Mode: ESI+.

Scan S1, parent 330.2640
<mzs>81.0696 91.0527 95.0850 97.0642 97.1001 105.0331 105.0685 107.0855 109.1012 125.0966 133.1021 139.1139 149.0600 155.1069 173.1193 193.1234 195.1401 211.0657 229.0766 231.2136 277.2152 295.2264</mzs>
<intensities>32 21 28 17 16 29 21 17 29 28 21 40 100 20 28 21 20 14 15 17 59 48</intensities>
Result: Composition C18H36NO4+; not identified further. Estimated probability 0.99. Retention time: 4.5 min.
Peaks: 295.2264 C18H31O3+ (H2O + NH3 lost); 277.2152 C18H29O2+ (2 H2O + NH3 lost); 173.1193 C12H15N+•; 155.1069 C9H15O2+; 149.0600 C9H9O2+; 125.0966 C8H13O+; 109.1012 C8H13+; 107.0855 C8H11+; 105.0685 C8H9+; 105.0331 C7H5O+; 97.1001 C7H13+; 97.0642 C6H9O+; 95.0850 C7H11+; 81.0696 C6H9+

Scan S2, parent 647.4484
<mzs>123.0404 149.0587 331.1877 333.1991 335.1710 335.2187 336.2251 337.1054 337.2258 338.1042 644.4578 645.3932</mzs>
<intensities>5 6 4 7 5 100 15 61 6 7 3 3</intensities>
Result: Composition C36H64NaO8+; not identified further. Estimated probability 0.98. Retention time: 4.6 min.
Peaks: 149.0587 C9H9O2+; 123.0404 C5H8NaO2+

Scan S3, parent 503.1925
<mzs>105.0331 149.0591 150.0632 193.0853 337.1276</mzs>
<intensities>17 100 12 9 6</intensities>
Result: Likely formula C26H30O10 ([M+H]+, ion C26H31O10+). Estimated probability 0.95. Retention time: 4.9 min.
Possible structures for C26H30O10 [M+H]+ (probability): O=C(CCC(=O)OCCOCCOC(=O)c1ccccc1)OCCOCCOC(=O)c1ccccc1 (in silico): 0.22; something else: 0.78
Peaks: 337.1276 C17H21O7+; 193.0853 C11H13O3+; 149.0591 C9H9O2+; 105.0331 C7H5O+

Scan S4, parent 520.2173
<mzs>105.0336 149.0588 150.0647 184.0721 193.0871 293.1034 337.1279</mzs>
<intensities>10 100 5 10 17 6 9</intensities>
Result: Likely formula C26H30O10 ([M+NH4]+, ion C26H34NO10+). Class: Benzene and substituted derivatives. Estimated probability 0.93. Retention time: 4.9 min.
Possible structures for C26H30O10 [M+NH4]+ (probability): O=C(CCC(=O)OCCOCCOC(=O)c1ccccc1)OCCOCCOC(=O)c1ccccc1 (in silico): 0.23; something else: 0.77
Peaks: 337.1279 C17H21O7+; 193.0871 C14H11N+•; 184.0721 C9H12O4+•; 149.0588 C9H9O2+; 105.0336 C7H5O+

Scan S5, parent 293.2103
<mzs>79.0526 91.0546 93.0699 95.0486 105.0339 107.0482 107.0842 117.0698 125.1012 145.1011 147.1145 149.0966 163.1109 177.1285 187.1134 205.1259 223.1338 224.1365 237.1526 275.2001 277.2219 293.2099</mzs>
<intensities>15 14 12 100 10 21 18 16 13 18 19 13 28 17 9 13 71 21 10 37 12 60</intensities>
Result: Composition C18H29O3+; not identified further. Estimated probability 0.99. Retention time: 4.9 min.
Possible structures for C18H28O3 [M+H]+ (probability): FA 18:4+1O, CCC=CCC1C(=O)C=CC1CCCCCCCC(=O)O: 0.07; 10-OPDA, CCC=CCC1C=CC(=O)C1CCCCCCCC(=O)O: 0.04; 8-[5-[(E)-hex-1-enyl]furan-2-yl]octanoic acid, CCCCC=Cc1ccc(CCCCCCCC(=O)O)o1: 0.04; something else: 0.85
Peaks: 293.2099 precursor; 275.2001 C18H27O2+ (H2O lost); 163.1109 C11H15O+; 149.0966 C10H13O+; 145.1011 C11H13+; 117.0698 C9H9+; 107.0842 C8H11+; 107.0482 C7H7O+; 105.0339 C7H5O+; 95.0486 C6H7O+; 93.0699 C7H9+; 91.0546 C7H7+

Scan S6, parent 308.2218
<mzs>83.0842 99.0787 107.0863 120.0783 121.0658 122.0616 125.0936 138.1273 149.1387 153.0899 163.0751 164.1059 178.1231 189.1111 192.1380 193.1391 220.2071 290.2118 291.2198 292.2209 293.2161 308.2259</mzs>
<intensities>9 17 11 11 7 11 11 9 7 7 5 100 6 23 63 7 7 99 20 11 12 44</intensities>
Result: Likely formula C18H29NO3 ([M+H]+, ion C18H30NO3+). Estimated probability 0.91. Retention time: 5.0 min.
Possible structures for C18H29NO3 [M+H]+ (probability): CCCCCc1ccc(C(=O)CCCCCCCC(=O)O)[nH]1 (in silico): 0.07; 12-(4-hydroxyanilino)dodecanoic acid, O=C(O)CCCCCCCCCCCNc1ccc(O)cc1: 0.03; something else: 0.90
Peaks: 291.2198 C18H29NO2+•; 290.2118 C18H28NO2+ (H2O lost); 192.1380 C12H18NO+; 178.1231 C11H16NO+; 164.1059 C10H14NO+; 163.0751 C10H11O2+; 153.0899 C9H13O2+; 138.1273 C9H16N+; 83.0842 C6H11+

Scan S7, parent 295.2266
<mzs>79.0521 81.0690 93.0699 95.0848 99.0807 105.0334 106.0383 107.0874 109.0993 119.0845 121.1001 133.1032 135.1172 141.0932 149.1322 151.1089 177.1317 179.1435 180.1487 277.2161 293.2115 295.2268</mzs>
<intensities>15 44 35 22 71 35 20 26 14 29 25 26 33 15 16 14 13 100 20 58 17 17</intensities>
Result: Likely formula C18H30O3 ([M+H]+, ion C18H31O3+). Estimated probability 0.91. Retention time: 5.4 min.
Peaks: 295.2268 precursor; 277.2161 C18H29O2+ (H2O lost); 179.1435 C12H19O+; 149.1322 C11H17+; 135.1172 C10H15+; 121.1001 C9H13+; 119.0845 C9H11+; 105.0334 C7H5O+; 99.0807 C6H11O+; 95.0848 C7H11+; 93.0699 C7H9+; 81.0690 C6H9+

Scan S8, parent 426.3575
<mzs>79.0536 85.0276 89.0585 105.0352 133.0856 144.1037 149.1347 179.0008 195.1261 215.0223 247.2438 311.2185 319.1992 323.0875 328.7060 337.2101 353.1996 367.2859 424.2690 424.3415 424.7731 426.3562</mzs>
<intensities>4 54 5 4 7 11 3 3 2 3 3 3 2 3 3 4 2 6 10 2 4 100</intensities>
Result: Composition C25H48NO4+; not identified further. Estimated probability 0.99. Retention time: 5.6 min.
Peaks: 426.3562 precursor; 311.2185 C18H31O4+; 85.0276 C4H5O2+; 79.0536 C6H7+

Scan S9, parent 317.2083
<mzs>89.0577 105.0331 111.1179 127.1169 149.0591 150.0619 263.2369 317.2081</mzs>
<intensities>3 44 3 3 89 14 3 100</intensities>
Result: Composition C18H30NaO3+; not identified further. This ion alone may not settle the call. Estimated probability 0.91. Retention time: 5.6 min.
Peaks: 317.2081 precursor; 149.0591 C9H9O2+; 105.0331 C7H5O+

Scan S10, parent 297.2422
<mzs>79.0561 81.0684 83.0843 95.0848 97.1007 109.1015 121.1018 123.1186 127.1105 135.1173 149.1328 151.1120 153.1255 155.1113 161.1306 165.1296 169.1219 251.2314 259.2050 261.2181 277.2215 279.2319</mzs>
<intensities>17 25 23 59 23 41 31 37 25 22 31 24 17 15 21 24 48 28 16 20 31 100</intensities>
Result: Composition C18H33O3+; not identified further. Estimated probability 1.00. Retention time: 5.7 min.
Peaks: 279.2319 C18H31O2+ (H2O lost); 169.1219 C10H17O2+; 151.1120 C10H15O+; 149.1328 C11H17+; 135.1173 C10H15+; 127.1105 C8H15O+; 109.1015 C8H13+; 97.1007 C7H13+; 95.0848 C7H11+; 83.0843 C6H11+

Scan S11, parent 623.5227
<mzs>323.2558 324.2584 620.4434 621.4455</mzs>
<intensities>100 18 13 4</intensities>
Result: Composition C36H72NaO6+; not identified further. Estimated probability 0.97. Retention time: 5.9 min.

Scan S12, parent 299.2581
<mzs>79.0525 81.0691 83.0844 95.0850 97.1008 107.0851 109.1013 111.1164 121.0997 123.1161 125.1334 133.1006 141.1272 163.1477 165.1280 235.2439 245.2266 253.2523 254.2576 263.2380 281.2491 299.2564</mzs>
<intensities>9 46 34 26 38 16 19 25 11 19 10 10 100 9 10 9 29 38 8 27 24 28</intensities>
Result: Level 3: related to FA 18:2, with +H2O (+18.0106 Da). Ion formula C18H35O3+. The scaffold is a hypothesis. Retention time: 6.1 min.
Peaks: 299.2564 precursor; 245.2266 C18H29+ (3 H2O lost); 163.1477 C12H19+; 141.1272 C9H17O+; 133.1006 C10H13+; 123.1161 C9H15+; 121.0997 C9H13+; 111.1164 C8H15+; 109.1013 C8H13+; 107.0851 C8H11+; 97.1008 C7H13+; 95.0850 C7H11+; 83.0844 C6H11+; 81.0691 C6H9+

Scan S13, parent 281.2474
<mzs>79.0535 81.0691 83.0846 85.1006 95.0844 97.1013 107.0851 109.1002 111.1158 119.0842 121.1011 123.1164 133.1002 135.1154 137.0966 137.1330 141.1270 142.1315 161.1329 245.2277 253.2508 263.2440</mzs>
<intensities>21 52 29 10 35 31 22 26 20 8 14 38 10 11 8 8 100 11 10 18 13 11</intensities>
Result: Composition C18H33O2+; not identified further. Estimated probability 1.00. May be an in-source fragment of S12. Retention time: 6.1 min.
Peaks: 253.2508 C17H33O+ (CO lost); 141.1270 C9H17O+; 137.1330 C10H17+; 137.0966 C9H13O+; 135.1154 C10H15+; 133.1002 C10H13+; 123.1164 C9H15+; 121.1011 C9H13+; 119.0842 C9H11+; 111.1158 C8H15+; 109.1002 C8H13+; 107.0851 C8H11+; 97.1013 C7H13+; 95.0844 C7H11+; 85.1006 C6H13+; 83.0846 C6H11+; 81.0691 C6H9+; 79.0535 C6H7+

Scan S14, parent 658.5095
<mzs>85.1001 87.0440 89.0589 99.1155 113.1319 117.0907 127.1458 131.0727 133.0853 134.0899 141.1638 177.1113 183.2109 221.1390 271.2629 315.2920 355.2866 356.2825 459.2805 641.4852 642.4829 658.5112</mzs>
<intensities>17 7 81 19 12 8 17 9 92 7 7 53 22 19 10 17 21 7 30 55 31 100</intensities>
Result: Composition C33H72NO11+; not identified further. Estimated probability 0.99. Retention time: 6.1 min.
Peaks: 658.5112 precursor; 641.4852 C33H69O11+ (NH3 lost); 459.2805 C20H43O11+; 355.2866 C24H37NO+•; 315.2920 C22H37N+•; 271.2629 C17H35O2+; 221.1390 C13H19NO2+•; 183.2109 C13H27+; 177.1113 C8H17O4+; 141.1638 C10H21+; 133.0853 C6H13O3+; 117.0907 C6H13O2+; 113.1319 C8H17+; 99.1155 C7H15+; 89.0589 C4H9O2+; 87.0440 C4H7O2+; 85.1001 C6H13+

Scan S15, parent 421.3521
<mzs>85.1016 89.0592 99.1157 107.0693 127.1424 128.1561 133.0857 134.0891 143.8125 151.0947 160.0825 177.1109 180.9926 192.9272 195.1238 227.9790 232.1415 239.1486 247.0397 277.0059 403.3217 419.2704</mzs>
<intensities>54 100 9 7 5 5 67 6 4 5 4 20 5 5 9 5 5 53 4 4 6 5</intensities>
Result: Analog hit: Laureth-5 | CCCCCCCCCCCCOCCOCCOCCOCCOCCO | [M+H]+ | delta +14.0157 | +CH2. Formula C23H48O6, [M+H]+. The scaffold is a hypothesis. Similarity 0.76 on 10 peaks. Retention time: 6.2 min.
Peaks: 239.1486 C10H23O6+; 99.1157 C7H15+; 85.1016 C6H13+

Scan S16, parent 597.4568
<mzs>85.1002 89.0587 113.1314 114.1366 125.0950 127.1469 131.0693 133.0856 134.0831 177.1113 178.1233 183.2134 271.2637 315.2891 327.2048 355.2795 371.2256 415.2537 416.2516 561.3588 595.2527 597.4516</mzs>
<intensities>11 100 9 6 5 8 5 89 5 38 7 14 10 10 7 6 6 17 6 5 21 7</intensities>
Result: Likely formula C31H64O10 ([M+H]+, ion C31H65O10+). Class: Organooxygen compounds. Estimated probability 0.95. Retention time: 6.3 min.
Possible structures for C31H64O10 [M+H]+ (probability): CCCCCCCCCCCCCOCCOCCOCCOCCOCCOCCOCCOCCOCCO: 0.26; CC(C)CCCCCCCCCCOCCOCCOCCOCCOCCOCCOCCOCCOCCO: 0.04; CCCCCCCCCCC(C)COCCOCCOCCOCCOCCOCCOCCOCCOCCO: 0.03; something else: 0.67
Peaks: 597.4516 precursor; 415.2537 C18H39O10+; 371.2256 C16H35O9+; 315.2891 C19H39O3+; 271.2637 C17H35O2+; 177.1113 C8H17O4+; 133.0856 C6H13O3+; 131.0693 C6H11O3+; 127.1469 C9H19+; 125.0950 C8H13O+; 113.1314 C8H17+; 89.0587 C4H9O2+; 85.1002 C6H13+

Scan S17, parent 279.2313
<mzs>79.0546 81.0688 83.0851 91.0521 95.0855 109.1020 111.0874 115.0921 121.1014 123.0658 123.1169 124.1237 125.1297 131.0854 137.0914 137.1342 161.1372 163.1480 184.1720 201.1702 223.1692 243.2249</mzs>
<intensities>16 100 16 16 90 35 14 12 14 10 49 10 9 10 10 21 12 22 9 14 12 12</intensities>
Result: Composition C18H31O2+; not identified further. Estimated probability 0.98. Retention time: 6.4 min.
Peaks: 223.1692 C14H23O2+ (C4H8 lost); 163.1480 C12H19+; 131.0854 C10H11+; 123.1169 C9H15+; 121.1014 C9H13+; 95.0855 C7H11+; 83.0851 C6H11+; 81.0688 C6H9+; 79.0546 C6H7+

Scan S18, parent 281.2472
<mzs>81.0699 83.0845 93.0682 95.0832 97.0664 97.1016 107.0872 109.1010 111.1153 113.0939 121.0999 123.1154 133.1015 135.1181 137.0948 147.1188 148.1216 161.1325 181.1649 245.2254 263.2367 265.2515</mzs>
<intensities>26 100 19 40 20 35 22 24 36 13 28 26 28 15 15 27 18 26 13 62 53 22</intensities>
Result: Composition C18H33O2+; not identified further. Class: Fatty Acyls. Estimated probability 1.00. Retention time: 6.9 min.
Peaks: 263.2367 C18H31O+ (H2O lost); 245.2254 C18H29+ (2 H2O lost); 137.0948 C9H13O+; 133.1015 C10H13+; 123.1154 C9H15+; 121.0999 C9H13+; 109.1010 C8H13+; 97.1016 C7H13+; 83.0845 C6H11+; 81.0699 C6H9+

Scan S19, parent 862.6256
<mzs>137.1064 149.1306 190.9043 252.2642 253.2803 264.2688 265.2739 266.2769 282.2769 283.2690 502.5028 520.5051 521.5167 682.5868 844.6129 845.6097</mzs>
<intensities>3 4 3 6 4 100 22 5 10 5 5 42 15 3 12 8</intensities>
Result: Level 3: C46H87NO13 | [M+H]+ | Hex2Cer 18:1;O2/16:0 or isomer. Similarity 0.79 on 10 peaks. Retention time: 8.4 min.
Peaks: 844.6129 C46H86NO12+ (H2O lost); 282.2769 C18H36NO+; 264.2688 C18H34N+

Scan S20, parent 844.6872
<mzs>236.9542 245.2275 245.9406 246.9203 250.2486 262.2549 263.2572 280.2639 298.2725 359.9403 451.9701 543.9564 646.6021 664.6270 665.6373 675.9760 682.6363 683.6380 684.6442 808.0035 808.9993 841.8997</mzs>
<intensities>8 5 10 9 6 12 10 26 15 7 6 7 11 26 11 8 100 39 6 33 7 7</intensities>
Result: Likely formula C48H93NO10 ([M+H]+, ion C48H94NO10+). Estimated probability 0.91. Retention time: 8.7 min.
Peaks: 682.6363 C42H84NO5+; 665.6373 C43H85O4+; 646.6021 C46H78O+•; 298.2725 C18H36NO2+; 280.2639 C18H34NO+

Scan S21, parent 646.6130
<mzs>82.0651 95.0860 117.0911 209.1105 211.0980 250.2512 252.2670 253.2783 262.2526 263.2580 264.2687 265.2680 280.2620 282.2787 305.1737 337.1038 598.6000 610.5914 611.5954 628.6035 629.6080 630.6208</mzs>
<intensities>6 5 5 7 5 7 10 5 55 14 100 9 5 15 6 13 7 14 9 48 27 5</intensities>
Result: Fragments are those of a ceramide. Mass fits Cer 42:3;O2, C42H79NO3, as [M+H]+. Retention time: 9.2 min.
Peaks: 629.6080 C42H79NO2+•; 628.6035 C42H78NO2+ (H2O lost); 610.5914 C42H76NO+ (2 H2O lost); 282.2787 C18H36NO+; 280.2620 C18H34NO+; 264.2687 C18H34N+; 262.2526 C18H32N+; 252.2670 C17H34N+; 250.2512 C17H32N+; 117.0911 C6H13O2+; 95.0860 C7H11+; 82.0651 C5H8N+

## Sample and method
Species: Homo sapiens
Instrument: maXis
Preparation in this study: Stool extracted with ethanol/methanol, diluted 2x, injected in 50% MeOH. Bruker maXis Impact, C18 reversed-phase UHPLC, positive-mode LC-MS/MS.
Treatment: antibiotic use within <6 months
Material: stool
Extract: 90% EtOH
Clinical group: born by C-section
Title: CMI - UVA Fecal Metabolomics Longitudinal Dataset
